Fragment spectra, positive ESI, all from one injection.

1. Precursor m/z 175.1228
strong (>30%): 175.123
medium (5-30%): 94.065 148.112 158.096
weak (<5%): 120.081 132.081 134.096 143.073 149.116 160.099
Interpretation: Composition C11H15N2+; not identified further. (p = 0.97). tR 0.7 min.

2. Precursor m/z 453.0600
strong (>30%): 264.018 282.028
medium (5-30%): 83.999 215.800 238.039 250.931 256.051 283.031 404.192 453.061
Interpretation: Unassigned. tR 0.7 min.

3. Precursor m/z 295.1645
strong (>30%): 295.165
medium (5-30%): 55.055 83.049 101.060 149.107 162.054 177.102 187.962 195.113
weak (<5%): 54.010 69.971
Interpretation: Peaks explained: 195.113 C10H15N2O2+, 177.102 C10H13N2O+, 149.107 C9H13N2+, 101.060 C5H9O2+, 83.049 C5H7O+, 55.055 C4H7+. Composition C15H23N2O4+; not identified further. (p = 0.95). tR 0.7 min.

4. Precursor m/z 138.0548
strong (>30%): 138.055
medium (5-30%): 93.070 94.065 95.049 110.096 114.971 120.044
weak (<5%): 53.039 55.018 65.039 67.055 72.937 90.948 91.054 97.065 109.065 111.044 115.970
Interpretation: Fragments: 120.044 C7H6NO+, 95.049 C6H7O+, 94.065 C6H8N+, 67.055 C5H7+, 65.039 C5H5+, 53.039 C4H5+. Composition C7H8NO2+; not identified further. (p = 1.00). tR 0.7 min.

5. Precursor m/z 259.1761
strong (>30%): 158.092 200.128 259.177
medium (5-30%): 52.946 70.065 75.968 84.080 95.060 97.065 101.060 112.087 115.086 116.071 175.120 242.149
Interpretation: Peaks explained: 242.149 C11H20N3O3+, 200.128 C10H18NO3+, 175.120 C6H15N4O2+, 158.092 C6H12N3O2+, 112.087 C5H10N3+, 70.065 C4H8N+. C11H22N4O3, [M+H]+: Arg-C5:0 or an isomer (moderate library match). CCCCC(=O)NC(CCCNC(=N)N)C(=O)O. tR 0.7 min.

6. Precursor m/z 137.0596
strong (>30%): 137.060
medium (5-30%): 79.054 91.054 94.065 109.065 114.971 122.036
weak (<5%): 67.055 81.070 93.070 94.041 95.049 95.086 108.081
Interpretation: Fragments: 109.065 C7H9O+, 95.049 C6H7O+, 93.070 C7H9+, 91.054 C7H7+, 79.054 C6H7+, 67.055 C5H7+. Composition C8H9O2+; not identified further. (p = 1.00). tR 0.8 min.

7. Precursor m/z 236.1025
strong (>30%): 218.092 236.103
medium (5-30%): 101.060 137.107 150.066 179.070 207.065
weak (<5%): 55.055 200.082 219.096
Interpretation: Ion C11H14N3O3+, likely [M+H]+ of C11H13N3O3; structure open. (p = 0.85). tR 0.8 min.
Candidates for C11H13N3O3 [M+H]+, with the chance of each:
- 4-[(2-oxo-1,3-dihydrobenzimidazol-5-yl)amino]butanoic acid, O=C(O)CCCNc1ccc2[nH]c(=O)[nH]c2c1: 0.37
- other: 0.63

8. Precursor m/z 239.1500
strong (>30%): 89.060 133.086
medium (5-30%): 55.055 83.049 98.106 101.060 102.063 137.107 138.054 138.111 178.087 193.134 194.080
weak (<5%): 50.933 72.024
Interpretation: Composition C11H19N4O2+; not identified further. This ion alone may not settle the call. (p = 0.95). tR 0.8 min.

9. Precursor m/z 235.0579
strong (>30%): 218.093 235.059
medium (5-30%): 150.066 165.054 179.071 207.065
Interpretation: No confident match or formula. tR 0.9 min.

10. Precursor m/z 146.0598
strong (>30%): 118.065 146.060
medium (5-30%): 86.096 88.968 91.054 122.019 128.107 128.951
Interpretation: Peaks explained: 118.065 C8H8N+, 91.054 C7H7+. Composition C9H8NO+; not identified further. (p = 1.00). tR 0.9 min.

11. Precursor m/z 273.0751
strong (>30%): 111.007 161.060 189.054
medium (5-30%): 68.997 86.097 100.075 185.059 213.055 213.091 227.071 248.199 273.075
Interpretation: Fragment formulas: 213.055 C13H9O3+, 189.054 C11H9O3+, 161.060 C10H9O2+, 111.007 C5H3O3+. Composition C15H13O5+; not identified further. (p = 0.98). tR 0.9 min.

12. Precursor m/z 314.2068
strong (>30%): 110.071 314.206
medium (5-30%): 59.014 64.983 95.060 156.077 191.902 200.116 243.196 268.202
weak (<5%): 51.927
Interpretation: Composition C15H28N3O4+; not identified further. (p = 0.99). tR 0.9 min.

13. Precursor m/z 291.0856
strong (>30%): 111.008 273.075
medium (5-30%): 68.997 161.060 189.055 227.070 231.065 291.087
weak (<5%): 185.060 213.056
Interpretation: Ion C15H15O6+, likely [M+H]+ of C15H14O6; structure open. (p = 0.91). tR 0.9 min.

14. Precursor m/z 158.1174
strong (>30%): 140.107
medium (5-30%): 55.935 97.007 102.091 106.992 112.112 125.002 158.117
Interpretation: Composition C8H16NO2+; not identified further. (p = 0.99). tR 1.0 min.

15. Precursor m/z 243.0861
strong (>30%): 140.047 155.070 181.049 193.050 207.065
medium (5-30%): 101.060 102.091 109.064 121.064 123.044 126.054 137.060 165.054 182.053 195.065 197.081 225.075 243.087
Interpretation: Peaks explained: 207.065 C11H11O4+, 193.050 C10H9O4+, 181.049 C9H9O4+, 155.070 C8H11O3+. Ion C11H15O6+, likely [M+H]+ of C11H14O6; structure open. (p = 0.95). tR 1.1 min.
Candidates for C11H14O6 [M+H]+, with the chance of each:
- 2,3-dihydroxy-1-(4-hydroxy-3,5-dimethoxyphenyl)propan-1-one, COc1cc(C(=O)C(O)CO)cc(OC)c1O: 0.48
- methyl 2-hydroxy-2-(4-hydroxy-3,5-dimethoxyphenyl)acetate, COC(=O)C(O)c1cc(OC)c(O)c(OC)c1: 0.04
- other: 0.48

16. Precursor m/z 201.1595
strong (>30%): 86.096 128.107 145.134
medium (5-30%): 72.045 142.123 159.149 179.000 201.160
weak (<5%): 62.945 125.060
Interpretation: Losses: C2H2O (ketene) to 159.149. C10H20N2O2, [M+H]+, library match (level 2). SMILES CCC(=O)NCCCCCNC(C)=O. tR 1.2 min.

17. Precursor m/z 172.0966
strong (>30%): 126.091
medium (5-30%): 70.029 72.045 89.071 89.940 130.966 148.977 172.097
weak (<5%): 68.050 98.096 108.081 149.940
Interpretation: Composition C8H14NO3+; not identified further. (p = 1.00). tR 1.4 min.

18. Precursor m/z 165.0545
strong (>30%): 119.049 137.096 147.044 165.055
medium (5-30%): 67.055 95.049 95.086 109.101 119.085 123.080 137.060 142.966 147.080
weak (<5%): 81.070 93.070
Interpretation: Composition C9H9O3+; not identified further. (p = 1.00). tR 1.4 min.

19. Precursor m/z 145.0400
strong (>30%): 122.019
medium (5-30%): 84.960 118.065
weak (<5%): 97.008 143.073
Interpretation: No annotation. tR 1.7 min.

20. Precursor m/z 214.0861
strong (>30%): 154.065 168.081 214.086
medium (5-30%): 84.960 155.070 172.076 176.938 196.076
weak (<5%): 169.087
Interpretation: Composition C13H12NO2+; not identified further. (p = 1.00). tR 1.9 min.

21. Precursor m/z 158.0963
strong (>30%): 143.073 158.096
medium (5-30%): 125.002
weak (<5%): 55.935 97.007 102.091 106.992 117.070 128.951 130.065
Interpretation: Fragment formulas: 130.065 C9H8N+, 117.070 C9H9+. Composition C11H12N+; not identified further. May be an in-source fragment. (p = 0.95). tR 1.9 min.

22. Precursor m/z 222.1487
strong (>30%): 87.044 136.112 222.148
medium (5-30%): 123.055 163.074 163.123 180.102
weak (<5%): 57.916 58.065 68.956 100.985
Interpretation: Composition C13H20NO2+; not identified further. (p = 0.99). tR 2.0 min.

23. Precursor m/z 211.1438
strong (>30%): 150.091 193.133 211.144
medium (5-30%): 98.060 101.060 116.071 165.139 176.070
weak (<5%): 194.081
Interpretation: Peaks explained: 193.133 C11H17N2O+, 165.139 C10H17N2+, 150.091 C9H12NO+, 116.071 C5H10NO2+. Composition C11H19N2O2+; not identified further. (p = 0.98). tR 2.0 min.

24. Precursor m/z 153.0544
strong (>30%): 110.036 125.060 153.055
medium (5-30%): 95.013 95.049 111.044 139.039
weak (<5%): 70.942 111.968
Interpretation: Composition C8H9O3+; not identified further. (p = 1.00). tR 2.0 min.

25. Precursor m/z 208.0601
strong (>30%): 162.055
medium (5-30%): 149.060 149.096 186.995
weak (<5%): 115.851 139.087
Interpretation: Fragments: 162.055 C9H8NO2+, 149.060 C9H9O2+. Composition C10H10NO4+; not identified further. (p = 0.93). tR 2.0 min.

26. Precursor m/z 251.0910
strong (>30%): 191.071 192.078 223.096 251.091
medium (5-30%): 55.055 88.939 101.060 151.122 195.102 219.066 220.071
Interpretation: Assigned ions: 223.096 C12H15O4+, 219.066 C12H11O4+, 191.071 C11H11O3+. Composition C13H15O5+; not identified further. (p = 1.00). tR 2.1 min.

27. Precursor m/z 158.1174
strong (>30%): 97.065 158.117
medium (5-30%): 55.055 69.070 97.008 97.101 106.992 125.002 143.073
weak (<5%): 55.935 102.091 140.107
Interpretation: Composition C8H16NO2+; not identified further. (p = 1.00). tR 2.1 min.

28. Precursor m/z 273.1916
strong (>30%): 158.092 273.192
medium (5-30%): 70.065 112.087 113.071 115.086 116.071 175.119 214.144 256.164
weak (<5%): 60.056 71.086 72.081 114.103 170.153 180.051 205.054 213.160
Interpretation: Peaks explained: 175.119 C6H15N4O2+, 158.092 C6H12N3O2+. Arg-C6:0, C12H24N4O3, [M+H]+, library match (level 2). SMILES CCCCCC(=O)NC(CCCNC(=N)N)C(=O)O. tR 2.1 min.

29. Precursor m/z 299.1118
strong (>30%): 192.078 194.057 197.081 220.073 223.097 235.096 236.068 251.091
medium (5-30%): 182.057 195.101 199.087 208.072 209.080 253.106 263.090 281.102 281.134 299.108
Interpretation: Peaks explained: 251.091 C13H15O5+, 197.081 C10H13O4+. Composition C14H19O7+; not identified further. (p = 0.99). tR 2.2 min.

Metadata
Species: Homo sapiens
MS platform: Q Exactive
Sample metadata: extract: ethanol-water (9:1); time: visit 1; method: C18 reverse phase, positive mode, Q Exactive; material: stool; treatment: sleep restriction/sleep loss
Data set: ONR Primary - Stool
Accession: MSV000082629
